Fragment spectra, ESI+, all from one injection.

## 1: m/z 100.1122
> 44.0498 100.0 [C2H6N+ (loss of C4H8)]
> 72.0808 43.0 [C4H10N+ (loss of C2H4)]
> 100.1118 28.6 [C6H14N+ (precursor)]
> 55.0539 26.4 [C4H7+ (loss of C2H7N)]
> 58.0291 22.8
> 71.9292 12.8
> 55.9350 10.0
> 72.9362 6.4
> 70.0641 5.4 [C4H8N+ (loss of C2H6)]
> 83.0853 4.8 [C6H11+ (loss of NH3)]
> 41.0397 4.7
Annotation: Likely formula C6H13N ([M+H]+, ion C6H14N+). Confidence 0.97.
Candidates for C6H13N [M+H]+, with the chance of each: CC1CCCCN1 0.13 | Cyclohexylamine, NC1CCCCC1 0.06 | 2,5-dimethylpyrrolidine, CC1CCC(C)N1 0.03 | none of these 0.78

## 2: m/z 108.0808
> 108.0806 100.0
> 67.0545 24.6 [C5H7+ (loss of C2H3N)]
> 65.0393 10.9 [C5H5+ (loss of C2H5N)]
> 42.0341 9.5 [C2H4N+ (loss of C5H6)]
> 93.0561 8.4 [C6H7N+•]
> 41.0378 4.2 [C3H5+ (loss of C4H5N)]
> 91.0536 3.8
> 79.0549 1.4 [C6H7+ (loss of CH3N)]
> 106.0779 1.1
Annotation: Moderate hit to 2,6-Dimethylpyridine, Cc1cccc(C)n1; C7H9N as [M+H]+. The formula is firmer than the structure. Alternative with the same formula: 3,5-Dimethylpyridine (Cc1cncc(C)c1). (Pyridines and derivatives).

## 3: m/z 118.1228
> 44.0501 100.0 [C2H6N+ (loss of C4H10O)]
> 72.0809 73.2 [C4H10N+ (loss of C2H6O)]
> 100.1116 50.5 [C6H14N+ (loss of H2O)]
> 45.0340 42.9 [C2H5O+ (loss of C4H11N)]
> 74.0964 31.4 [C4H12N+ (loss of C2H4O)]
> 118.1218 25.0 [C6H16NO+ (precursor)]
> 58.0653 19.2 [C3H8N+ (loss of C3H8O)]
> 46.0657 9.4 [C2H8N+ (loss of C4H8O)]
> 59.0734 7.4
> 42.0343 4.1
Annotation: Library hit: N,N-Diethylethanolamine; C6H15NO; [M+H]+; CCN(CC)CCO. (Organic nitrogen compounds > Organonitrogen compounds).

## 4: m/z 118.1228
> 44.0499 100.0 [C2H6N+ (loss of C4H10O)]
> 72.0808 66.8 [C4H10N+ (loss of C2H6O)]
> 100.1116 60.8 [C6H14N+ (loss of H2O)]
> 45.0338 40.6 [C2H5O+ (loss of C4H11N)]
> 118.1218 33.8 [C6H16NO+ (precursor)]
> 74.0963 23.7 [C4H12N+ (loss of C2H4O)]
> 58.0652 15.3 [C3H8N+ (loss of C3H8O)]
> 59.0729 12.3
> 46.0653 8.4 [C2H8N+ (loss of C4H8O)]
Annotation: C6H15NO, seen as [M+H]+. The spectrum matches N,N-Diethylethanolamine, CCN(CC)CCO (MSI level 2). (Organic nitrogen compounds / Organonitrogen compounds).

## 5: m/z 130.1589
> 57.0704 100.0 [C4H9+ (loss of C4H11N)]
> 41.0391 79.4 [C3H5+ (loss of C5H15N)]
> 65.9402 27.2
> 100.9554 25.4
> 72.0821 21.3
> 56.9426 21.3
> 44.0492 18.9 [C2H6N+ (loss of C6H14)]
> 60.0818 17.5
> 43.0542 16.7 [C3H7+ (loss of C5H13N)]
> 96.9386 16.3
> 102.0324 15.3
> 70.0630 15.0
> 60.9385 15.0
> 97.9350 13.6
> 59.9307 10.7
> 53.9467 10.4
> 67.9349 9.7
> 69.9364 9.6
Annotation: Composition C8H20N+; not identified further. Class: Organonitrogen compounds. Confidence 1.00.

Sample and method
Organism: Homo sapiens
Acquired on: 6545 Q-TOF LC/MS
Study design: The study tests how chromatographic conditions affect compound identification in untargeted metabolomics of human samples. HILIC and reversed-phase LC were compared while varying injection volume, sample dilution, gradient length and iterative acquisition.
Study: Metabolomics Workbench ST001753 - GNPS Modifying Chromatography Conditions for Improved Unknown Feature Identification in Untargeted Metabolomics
